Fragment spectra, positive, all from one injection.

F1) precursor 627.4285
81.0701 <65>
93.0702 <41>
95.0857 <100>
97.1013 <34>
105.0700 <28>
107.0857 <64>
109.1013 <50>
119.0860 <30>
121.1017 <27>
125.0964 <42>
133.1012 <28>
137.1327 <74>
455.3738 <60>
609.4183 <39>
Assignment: Best ion formula, uncertain: C38H59O7+. Eluted at 392 s.
Assigned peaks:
  81.0701: C6H9+
  93.0702: C7H9+
  95.0857: C7H11+
  97.1013: C7H13+
  105.0700: C8H9+
  107.0857: C8H11+
  109.1013: C8H13+
  119.0860: C9H11+
  137.1327: C10H17+
  455.3738: C27H51O5+
  609.4183: C38H57O6+

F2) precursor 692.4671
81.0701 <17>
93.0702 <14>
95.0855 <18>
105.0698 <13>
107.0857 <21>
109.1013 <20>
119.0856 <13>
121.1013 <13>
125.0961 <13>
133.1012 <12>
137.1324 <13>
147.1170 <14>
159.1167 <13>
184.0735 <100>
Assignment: Precursor ion composition C39H67NO7P+; no structure assigned. Eluted at 402 s.
Assigned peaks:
  81.0701: C6H9+
  93.0702: C7H9+
  95.0855: C7H11+
  105.0698: C8H9+
  107.0857: C8H11+
  109.1013: C8H13+
  119.0856: C9H11+
  137.1324: C10H17+
  159.1167: C12H15+
  184.0735: C5H15NO4P+

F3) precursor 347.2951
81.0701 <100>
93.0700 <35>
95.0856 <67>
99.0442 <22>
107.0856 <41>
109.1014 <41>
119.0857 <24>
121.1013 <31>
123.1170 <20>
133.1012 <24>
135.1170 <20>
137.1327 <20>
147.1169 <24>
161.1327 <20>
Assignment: Ion formula C23H39O2+; adduct and structure open. Eluted at 406 s.
Assigned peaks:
  81.0701: C6H9+
  93.0700: C7H9+
  95.0856: C7H11+
  99.0442: C5H7O2+
  107.0856: C8H11+
  109.1014: C8H13+
  119.0857: C9H11+
  123.1170: C9H15+
  135.1170: C10H15+
  137.1327: C10H17+
  161.1327: C12H17+

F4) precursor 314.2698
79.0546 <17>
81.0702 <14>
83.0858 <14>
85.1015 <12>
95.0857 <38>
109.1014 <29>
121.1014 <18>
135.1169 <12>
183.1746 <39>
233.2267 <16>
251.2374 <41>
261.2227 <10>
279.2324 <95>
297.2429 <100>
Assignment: Ion formula C18H36NO3+; adduct and structure open. Eluted at 409 s.
Assigned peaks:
  79.0546: C6H7+
  81.0702: C6H9+
  83.0858: C6H11+
  85.1015: C6H13+
  95.0857: C7H11+
  109.1014: C8H13+
  135.1169: C10H15+
  183.1746: C12H23O+
  233.2267: C17H29+
  251.2374: C17H31O+
  261.2227: C18H29O+
  279.2324: C18H31O2+
  297.2429: C18H33O3+

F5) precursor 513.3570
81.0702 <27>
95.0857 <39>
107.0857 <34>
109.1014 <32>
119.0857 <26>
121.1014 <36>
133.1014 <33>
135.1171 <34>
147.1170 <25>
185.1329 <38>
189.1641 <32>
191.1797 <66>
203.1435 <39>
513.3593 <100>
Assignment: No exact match. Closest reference: 3-O-acetyl-11-hydroxy-beta-boswellic acid, CC(=O)OC1CCC2(C)C(CCC3(C)C2C(O)C=C2C4C(C)C(C)CCC4(C)CCC23C)C1(C)C(=O)O ([M+H-H2O]+ 497.3625), shifted by +15.9949 (+O). Ion formula C32H49O5+. The scaffold is a hypothesis. Eluted at 409 s.
Assigned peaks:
  81.0702: C6H9+
  95.0857: C7H11+
  107.0857: C8H11+
  109.1014: C8H13+
  119.0857: C9H11+
  135.1171: C10H15+
  185.1329: C14H17+
  189.1641: C14H21+
  191.1797: C14H23+
  203.1435: C14H19O+
  513.3593: precursor

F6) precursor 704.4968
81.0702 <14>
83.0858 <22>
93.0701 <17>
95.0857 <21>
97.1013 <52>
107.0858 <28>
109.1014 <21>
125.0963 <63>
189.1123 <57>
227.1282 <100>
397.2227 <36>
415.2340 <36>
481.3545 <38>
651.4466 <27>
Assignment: C37H70NO11+; most likely C37H66O11 as [M+NH4]+. No structure assigned. Eluted at 411 s.
Assigned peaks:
  81.0702: C6H9+
  83.0858: C6H11+
  93.0701: C7H9+
  95.0857: C7H11+
  97.1013: C7H13+
  107.0858: C8H11+
  109.1014: C8H13+
  189.1123: C9H17O4+
  227.1282: C12H19O4+
  415.2340: C21H35O8+
  481.3545: C28H49O6+
  651.4466: C37H63O9+

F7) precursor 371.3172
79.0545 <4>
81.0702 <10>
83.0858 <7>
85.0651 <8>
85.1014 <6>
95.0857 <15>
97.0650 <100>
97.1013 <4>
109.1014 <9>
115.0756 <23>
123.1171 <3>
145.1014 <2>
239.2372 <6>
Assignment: Best ion formula, uncertain: C22H43O4+. This ion alone may not settle the call. Eluted at 426 s.
Assigned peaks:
  79.0545: C6H7+
  81.0702: C6H9+
  83.0858: C6H11+
  85.0651: C5H9O+
  85.1014: C6H13+
  95.0857: C7H11+
  97.0650: C6H9O+
  109.1014: C8H13+
  115.0756: C6H11O2+
  239.2372: C16H31O+

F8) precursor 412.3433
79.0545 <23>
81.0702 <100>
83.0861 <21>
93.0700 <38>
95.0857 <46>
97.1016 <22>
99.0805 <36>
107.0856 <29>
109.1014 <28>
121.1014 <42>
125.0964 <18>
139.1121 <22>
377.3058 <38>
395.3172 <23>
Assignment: Best ion formula, uncertain: C24H46NO4+. Eluted at 429 s.
Assigned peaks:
  79.0545: C6H7+
  81.0702: C6H9+
  83.0861: C6H11+
  93.0700: C7H9+
  95.0857: C7H11+
  97.1016: C7H13+
  99.0805: C6H11O+
  107.0856: C8H11+
  109.1014: C8H13+
  139.1121: C9H15O+
  377.3058: C24H41O3+
  395.3172: C24H43O4+

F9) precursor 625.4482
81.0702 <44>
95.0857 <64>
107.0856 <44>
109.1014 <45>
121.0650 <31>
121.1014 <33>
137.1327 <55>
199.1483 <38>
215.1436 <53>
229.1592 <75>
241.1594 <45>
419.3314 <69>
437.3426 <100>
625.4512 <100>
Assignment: Unknown. Eluted at 429 s.

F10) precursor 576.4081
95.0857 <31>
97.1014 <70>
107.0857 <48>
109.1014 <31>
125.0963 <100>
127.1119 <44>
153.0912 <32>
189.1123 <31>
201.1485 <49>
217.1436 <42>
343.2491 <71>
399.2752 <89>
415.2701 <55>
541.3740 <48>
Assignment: C30H58NO9+; most likely C30H54O9 as [M+NH4]+. No structure assigned. Eluted at 434 s.
Assigned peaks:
  95.0857: C7H11+
  97.1014: C7H13+
  107.0857: C8H11+
  109.1014: C8H13+
  127.1119: C8H15O+
  153.0912: C9H13O2+
  189.1123: C9H17O4+
  201.1485: C11H21O3+
  217.1436: C11H21O4+
  343.2491: C19H35O5+
  399.2752: C22H39O6+
  415.2701: C22H39O7+
  541.3740: C30H53O8+

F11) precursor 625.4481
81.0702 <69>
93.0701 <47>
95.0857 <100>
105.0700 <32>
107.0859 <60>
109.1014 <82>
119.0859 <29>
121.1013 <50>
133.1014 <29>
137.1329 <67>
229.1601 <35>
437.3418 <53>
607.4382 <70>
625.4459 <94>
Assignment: Best ion formula, uncertain: C39H61O6+. Eluted at 439 s.
Assigned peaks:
  81.0702: C6H9+
  93.0701: C7H9+
  95.0857: C7H11+
  105.0700: C8H9+
  107.0859: C8H11+
  109.1014: C8H13+
  119.0859: C9H11+
  137.1329: C10H17+
  437.3418: C30H45O2+
  607.4382: C39H59O5+
  625.4459: precursor

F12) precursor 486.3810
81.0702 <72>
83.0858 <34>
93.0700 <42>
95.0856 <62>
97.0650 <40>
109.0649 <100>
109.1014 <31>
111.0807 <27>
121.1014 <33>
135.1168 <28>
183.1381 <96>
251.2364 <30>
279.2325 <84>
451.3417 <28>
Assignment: Level 4: C27H51NO6 | [M+H]+. Eluted at 440 s.
Assigned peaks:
  81.0702: C6H9+
  83.0858: C6H11+
  93.0700: C7H9+
  95.0856: C7H11+
  97.0650: C6H9O+
  109.0649: C7H9O+
  109.1014: C8H13+
  111.0807: C7H11O+
  135.1168: C10H15+
  183.1381: C11H19O2+
  251.2364: C17H31O+
  279.2325: C18H31O2+
  451.3417: C27H47O5+

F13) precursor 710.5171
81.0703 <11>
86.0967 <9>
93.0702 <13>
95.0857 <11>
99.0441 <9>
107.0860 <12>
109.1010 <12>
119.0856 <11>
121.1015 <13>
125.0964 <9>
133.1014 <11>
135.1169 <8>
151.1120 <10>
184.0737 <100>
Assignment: Lipid: PC O-32:5 (C40H72NO7P, [M+H]+). Sum composition; the individual chains are not resolved. Eluted at 443 s.
Assigned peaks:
  81.0703: C6H9+
  86.0967: C5H12N+
  93.0702: C7H9+
  95.0857: C7H11+
  99.0441: C5H7O2+
  107.0860: C8H11+
  109.1010: C8H13+
  119.0856: C9H11+
  135.1169: C10H15+
  151.1120: C10H15O+
  184.0737: C5H15NO4P+

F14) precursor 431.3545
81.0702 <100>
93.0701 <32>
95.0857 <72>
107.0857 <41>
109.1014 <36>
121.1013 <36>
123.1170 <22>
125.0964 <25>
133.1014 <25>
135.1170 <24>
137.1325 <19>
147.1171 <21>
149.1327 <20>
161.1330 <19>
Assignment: Ion formula C28H47O3+; adduct and structure open. Eluted at 449 s.
Assigned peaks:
  81.0702: C6H9+
  93.0701: C7H9+
  95.0857: C7H11+
  107.0857: C8H11+
  109.1014: C8H13+
  123.1170: C9H15+
  135.1170: C10H15+
  137.1325: C10H17+
  149.1327: C11H17+
  161.1330: C12H17+

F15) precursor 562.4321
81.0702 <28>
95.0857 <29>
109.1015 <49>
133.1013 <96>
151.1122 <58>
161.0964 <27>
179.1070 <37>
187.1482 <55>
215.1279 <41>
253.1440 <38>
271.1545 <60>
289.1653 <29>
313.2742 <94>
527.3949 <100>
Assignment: C30H60NO8+; most likely C30H56O8 as [M+NH4]+. No structure assigned. Eluted at 452 s.
Assigned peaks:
  81.0702: C6H9+
  95.0857: C7H11+
  109.1015: C8H13+
  151.1122: C10H15O+
  161.0964: C11H13O+
  179.1070: C11H15O2+
  187.1482: C14H19+
  215.1279: C11H19O4+
  253.1440: C14H21O4+
  271.1545: C14H23O5+
  289.1653: C14H25O6+
  313.2742: C19H37O3+
  527.3949: C30H55O7+

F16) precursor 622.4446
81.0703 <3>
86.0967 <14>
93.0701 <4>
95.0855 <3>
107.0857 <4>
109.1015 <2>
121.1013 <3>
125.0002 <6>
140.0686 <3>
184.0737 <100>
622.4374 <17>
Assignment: PC 24:0, C32H64NO8P, [M+H]+; phosphatidylcholine by its class-specific fragments. Sum composition; the individual chains are not resolved. Eluted at 454 s.
Assigned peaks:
  86.0967: C5H12N+
  125.0002: C2H6O4P+
  184.0737: C5H15NO4P+

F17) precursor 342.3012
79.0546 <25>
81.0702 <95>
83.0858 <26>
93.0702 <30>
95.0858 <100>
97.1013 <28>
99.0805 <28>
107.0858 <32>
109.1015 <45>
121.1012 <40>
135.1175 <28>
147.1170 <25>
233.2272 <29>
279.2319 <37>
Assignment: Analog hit: MG 18:2 | [M+NH4]+ | delta -30.0106 | -CH2O. Ion C20H40NO3+, neutral C20H36O3. The formula is firmer than the structure. Eluted at 455 s.
Assigned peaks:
  79.0546: C6H7+
  81.0702: C6H9+
  83.0858: C6H11+
  93.0702: C7H9+
  95.0858: C7H11+
  97.1013: C7H13+
  99.0805: C6H11O+
  107.0858: C8H11+
  109.1015: C8H13+
  135.1175: C10H15+
  233.2272: C17H29+

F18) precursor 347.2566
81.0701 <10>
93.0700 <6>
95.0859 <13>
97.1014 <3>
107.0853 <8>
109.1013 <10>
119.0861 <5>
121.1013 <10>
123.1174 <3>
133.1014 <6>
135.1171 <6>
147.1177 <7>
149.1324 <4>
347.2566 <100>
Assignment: Ion formula C22H35O3+; adduct and structure open. Eluted at 455 s.
Assigned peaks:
  81.0701: C6H9+
  93.0700: C7H9+
  95.0859: C7H11+
  97.1014: C7H13+
  107.0853: C8H11+
  109.1013: C8H13+
  119.0861: C9H11+
  123.1174: C9H15+
  135.1171: C10H15+
  149.1324: C11H17+
  347.2566: precursor

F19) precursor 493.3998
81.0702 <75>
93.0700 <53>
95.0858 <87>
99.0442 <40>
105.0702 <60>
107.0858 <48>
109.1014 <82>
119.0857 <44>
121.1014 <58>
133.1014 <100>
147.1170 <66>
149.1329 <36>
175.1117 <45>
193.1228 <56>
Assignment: Formula only (level 4): C32H54O2, [M+Na]+. Eluted at 465 s.
Assigned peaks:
  81.0702: C6H9+
  93.0700: C7H9+
  95.0858: C7H11+
  99.0442: C5H7O2+
  105.0702: C8H9+
  107.0858: C8H11+
  109.1014: C8H13+
  119.0857: C9H11+
  149.1329: C11H17+
  175.1117: C12H15O+
  193.1228: C12H17O2+

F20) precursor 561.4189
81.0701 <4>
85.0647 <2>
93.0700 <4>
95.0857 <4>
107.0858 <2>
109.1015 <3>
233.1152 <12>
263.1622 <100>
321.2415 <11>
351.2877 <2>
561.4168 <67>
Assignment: No confident match or formula. Eluted at 469 s.

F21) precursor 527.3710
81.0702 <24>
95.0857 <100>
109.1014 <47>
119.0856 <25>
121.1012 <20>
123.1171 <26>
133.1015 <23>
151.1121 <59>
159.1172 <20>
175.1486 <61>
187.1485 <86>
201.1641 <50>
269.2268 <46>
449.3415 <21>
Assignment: Ion formula C33H51O5+; adduct and structure open. Likely class: Prenol lipids. Eluted at 473 s.
Assigned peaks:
  81.0702: C6H9+
  95.0857: C7H11+
  109.1014: C8H13+
  119.0856: C9H11+
  123.1171: C9H15+
  151.1121: C10H15O+
  159.1172: C12H15+
  175.1486: C13H19+
  187.1485: C14H19+
  201.1641: C15H21+
  269.2268: C20H29+
  449.3415: C31H45O2+

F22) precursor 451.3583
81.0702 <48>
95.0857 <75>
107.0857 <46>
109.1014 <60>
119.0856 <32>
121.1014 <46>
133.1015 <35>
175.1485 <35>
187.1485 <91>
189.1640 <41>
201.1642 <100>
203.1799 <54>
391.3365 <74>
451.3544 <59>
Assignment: Not annotated. Eluted at 479 s.

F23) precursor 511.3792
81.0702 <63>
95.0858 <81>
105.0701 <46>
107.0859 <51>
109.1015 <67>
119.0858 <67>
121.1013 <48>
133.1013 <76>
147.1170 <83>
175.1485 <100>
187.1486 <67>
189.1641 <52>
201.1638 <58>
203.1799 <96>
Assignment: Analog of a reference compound (C=C(C)C1CCC2(COC(C)=O)CCC3(C)C(CCC4C5(C)CCC(=O)C(C)(C)C5CCC43C)C12); mass difference +27.9949, +CO. So [M+H]+ of C33H50O4. Treat the relationship as a lead only. Eluted at 479 s.
Assigned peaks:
  81.0702: C6H9+
  95.0858: C7H11+
  105.0701: C8H9+
  107.0859: C8H11+
  109.1015: C8H13+
  119.0858: C9H11+
  175.1485: C13H19+
  187.1486: C14H19+
  189.1641: C14H21+
  201.1638: C15H21+
  203.1799: C15H23+

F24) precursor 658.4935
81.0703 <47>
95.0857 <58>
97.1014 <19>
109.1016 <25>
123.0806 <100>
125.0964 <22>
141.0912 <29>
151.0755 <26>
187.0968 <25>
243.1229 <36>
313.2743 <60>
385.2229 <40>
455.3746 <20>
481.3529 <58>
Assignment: C36H68NO9+; most likely C36H64O9 as [M+NH4]+. No structure assigned. Eluted at 489 s.
Assigned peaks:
  81.0703: C6H9+
  95.0857: C7H11+
  97.1014: C7H13+
  109.1016: C8H13+
  141.0912: C8H13O2+
  151.0755: C9H11O2+
  187.0968: C9H15O4+
  243.1229: C12H19O5+
  313.2743: C19H37O3+
  385.2229: C20H33O7+
  455.3746: C27H51O5+
  481.3529: C28H49O6+

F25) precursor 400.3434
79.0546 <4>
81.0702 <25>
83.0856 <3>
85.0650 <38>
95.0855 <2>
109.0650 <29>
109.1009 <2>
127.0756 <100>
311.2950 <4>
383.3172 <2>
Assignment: Ion formula C23H46NO4+; adduct and structure open. Eluted at 489 s.
Assigned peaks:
  81.0702: C6H9+
  85.0650: C5H9O+
  109.0650: C7H9O+
  127.0756: C7H11O2+

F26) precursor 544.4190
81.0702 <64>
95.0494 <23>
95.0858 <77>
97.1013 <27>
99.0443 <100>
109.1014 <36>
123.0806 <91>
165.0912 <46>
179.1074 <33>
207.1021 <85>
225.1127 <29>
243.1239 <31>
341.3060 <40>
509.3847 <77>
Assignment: C30H58NO7+; most likely C30H54O7 as [M+NH4]+. No structure assigned. Eluted at 490 s.
Assigned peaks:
  81.0702: C6H9+
  95.0494: C6H7O+
  95.0858: C7H11+
  97.1013: C7H13+
  99.0443: C5H7O2+
  109.1014: C8H13+
  165.0912: C10H13O2+
  179.1074: C11H15O2+
  207.1021: C12H15O3+
  225.1127: C12H17O4+
  243.1239: C12H19O5+
  341.3060: C21H41O3+
  509.3847: C30H53O6+

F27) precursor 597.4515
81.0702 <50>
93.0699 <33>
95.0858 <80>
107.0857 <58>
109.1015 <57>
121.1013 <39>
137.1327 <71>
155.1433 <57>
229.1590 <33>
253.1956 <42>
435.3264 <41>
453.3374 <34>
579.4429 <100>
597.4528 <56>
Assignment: Ion formula C38H61O5+; adduct and structure open. This ion alone may not settle the call. Eluted at 492 s.
Assigned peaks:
  81.0702: C6H9+
  93.0699: C7H9+
  95.0858: C7H11+
  107.0857: C8H11+
  109.1015: C8H13+
  137.1327: C10H17+
  155.1433: C10H19O+
  229.1590: C16H21O+
  253.1956: C19H25+
  435.3264: C30H43O2+
  453.3374: C30H45O3+
  579.4429: C38H59O4+
  597.4528: precursor

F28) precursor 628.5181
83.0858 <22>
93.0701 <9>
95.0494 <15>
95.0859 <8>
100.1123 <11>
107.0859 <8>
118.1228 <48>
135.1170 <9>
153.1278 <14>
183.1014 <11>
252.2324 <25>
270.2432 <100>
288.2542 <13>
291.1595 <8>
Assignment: C36H70NO7+; most likely C36H69NO7 as [M+H]+. No structure assigned. Eluted at 497 s.
Ranked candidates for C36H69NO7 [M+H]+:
  16% CCCCCCCC(O)CC(=O)OC(CCCCCCC)CC(=O)OC(CCCCCCC)CC(=O)NC(CO)CC(C)C (in silico)
  84% other
Assigned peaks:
  83.0858: C6H11+
  93.0701: C7H9+
  95.0494: C6H7O+
  95.0859: C7H11+
  100.1123: C6H14N+
  107.0859: C8H11+
  118.1228: C6H16NO+
  135.1170: C10H15+
  153.1278: C10H17O+
  183.1014: C10H15O3+
  252.2324: C16H30NO+
  270.2432: C16H32NO2+
  288.2542: C16H34NO3+
  291.1595: C17H23O4+

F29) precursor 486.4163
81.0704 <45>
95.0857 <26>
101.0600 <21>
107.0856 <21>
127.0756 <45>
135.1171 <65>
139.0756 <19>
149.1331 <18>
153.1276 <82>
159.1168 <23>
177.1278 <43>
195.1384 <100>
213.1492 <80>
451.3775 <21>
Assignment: Ion formula C28H56NO5+; adduct and structure open. Eluted at 500 s.
Assigned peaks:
  81.0704: C6H9+
  95.0857: C7H11+
  101.0600: C5H9O2+
  107.0856: C8H11+
  127.0756: C7H11O2+
  135.1171: C10H15+
  139.0756: C8H11O2+
  149.1331: C11H17+
  153.1276: C10H17O+
  159.1168: C12H15+
  177.1278: C12H17O+
  195.1384: C12H19O2+
  213.1492: C12H21O3+
  451.3775: C28H51O4+

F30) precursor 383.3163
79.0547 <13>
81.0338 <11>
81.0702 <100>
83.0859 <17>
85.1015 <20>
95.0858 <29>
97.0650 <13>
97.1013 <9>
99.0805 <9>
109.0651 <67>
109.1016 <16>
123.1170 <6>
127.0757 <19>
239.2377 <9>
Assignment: Best ion formula, uncertain: C23H43O4+. Eluted at 505 s.
Assigned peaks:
  79.0547: C6H7+
  81.0338: C5H5O+
  81.0702: C6H9+
  83.0859: C6H11+
  85.1015: C6H13+
  95.0858: C7H11+
  97.0650: C6H9O+
  97.1013: C7H13+
  99.0805: C6H11O+
  109.0651: C7H9O+
  109.1016: C8H13+
  123.1170: C9H15+
  127.0757: C7H11O2+
  239.2377: C16H31O+

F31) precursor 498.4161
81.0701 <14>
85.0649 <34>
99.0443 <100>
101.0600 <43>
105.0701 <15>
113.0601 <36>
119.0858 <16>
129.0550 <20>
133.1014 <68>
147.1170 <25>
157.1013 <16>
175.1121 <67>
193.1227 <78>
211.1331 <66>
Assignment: Precursor ion composition C29H56NO5+; no structure assigned. Eluted at 507 s.
Assigned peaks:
  81.0701: C6H9+
  85.0649: C5H9O+
  99.0443: C5H7O2+
  101.0600: C5H9O2+
  105.0701: C8H9+
  113.0601: C6H9O2+
  119.0858: C9H11+
  129.0550: C6H9O3+
  157.1013: C12H13+
  175.1121: C12H15O+
  193.1227: C12H17O2+
  211.1331: C12H19O3+

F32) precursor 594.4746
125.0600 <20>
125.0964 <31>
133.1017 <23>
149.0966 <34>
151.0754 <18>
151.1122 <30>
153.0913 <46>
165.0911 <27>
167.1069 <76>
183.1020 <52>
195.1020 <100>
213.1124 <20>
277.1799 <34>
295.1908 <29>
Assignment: C35H64NO6+; most likely C35H60O6 as [M+NH4]+. No structure assigned. Eluted at 514 s.
Assigned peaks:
  125.0600: C7H9O2+
  151.0754: C9H11O2+
  151.1122: C10H15O+
  153.0913: C9H13O2+
  165.0911: C10H13O2+
  167.1069: C10H15O2+
  183.1020: C10H15O3+
  195.1020: C11H15O3+
  213.1124: C11H17O4+
  277.1799: C17H25O3+
  295.1908: C17H27O4+

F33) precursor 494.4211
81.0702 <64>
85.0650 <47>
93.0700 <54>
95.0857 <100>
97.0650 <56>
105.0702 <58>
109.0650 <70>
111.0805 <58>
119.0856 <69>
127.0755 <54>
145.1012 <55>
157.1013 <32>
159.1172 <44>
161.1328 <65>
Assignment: Best ion formula, uncertain: C30H56NO4+. Eluted at 516 s.
Assigned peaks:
  81.0702: C6H9+
  85.0650: C5H9O+
  93.0700: C7H9+
  95.0857: C7H11+
  97.0650: C6H9O+
  105.0702: C8H9+
  109.0650: C7H9O+
  111.0805: C7H11O+
  119.0856: C9H11+
  127.0755: C7H11O2+
  157.1013: C12H13+
  159.1172: C12H15+
  161.1328: C12H17+

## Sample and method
MS platform: Q Exactive
Run type: blank
Dataset: Homechem LCMS data
